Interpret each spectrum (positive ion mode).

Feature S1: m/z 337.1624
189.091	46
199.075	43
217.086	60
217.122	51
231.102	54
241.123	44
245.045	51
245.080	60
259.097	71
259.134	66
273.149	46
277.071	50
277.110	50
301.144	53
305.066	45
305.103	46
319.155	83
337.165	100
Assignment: Main product ions: 319.155 C18H23O5+, 301.144 C18H21O4+, 259.134 C16H19O3+, 259.097 C15H15O4+, 231.102 C14H15O3+, 217.122 C14H17O2+. The ion is C18H25O6+. Confidence 0.99. tR 4.0 min.

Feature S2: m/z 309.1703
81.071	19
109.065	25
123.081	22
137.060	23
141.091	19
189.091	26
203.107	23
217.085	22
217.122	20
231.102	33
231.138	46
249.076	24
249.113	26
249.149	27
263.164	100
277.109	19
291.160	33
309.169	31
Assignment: Fragments: 291.160 C17H23O4+, 263.164 C16H23O3+, 249.149 C15H21O3+, 231.138 C15H19O2+, 231.102 C14H15O3+, 189.091 C12H13O2+. Best ion formula, uncertain: C17H25O5+. Confidence 0.79. tR 4.0 min.

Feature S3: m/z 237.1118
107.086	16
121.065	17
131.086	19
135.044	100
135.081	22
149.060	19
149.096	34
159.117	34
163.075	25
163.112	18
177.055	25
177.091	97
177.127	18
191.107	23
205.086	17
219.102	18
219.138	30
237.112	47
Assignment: Fragment formulas: 177.091 C11H13O2+, 177.055 C10H9O3+, 163.075 C10H11O2+, 159.117 C12H15+, 149.096 C10H13O+, 135.044 C8H7O2+. The ion is C13H17O4+. Confidence 1.00. tR 4.0 min.

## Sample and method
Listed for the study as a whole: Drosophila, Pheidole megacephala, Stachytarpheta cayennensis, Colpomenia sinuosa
MS platform: Q Exactive
Method: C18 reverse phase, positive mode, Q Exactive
Extract: methanol (100%)
Latitude and longitude as deposited: 21.64 N, 158.06 W
Material: seawater dissolved organic matter
Project: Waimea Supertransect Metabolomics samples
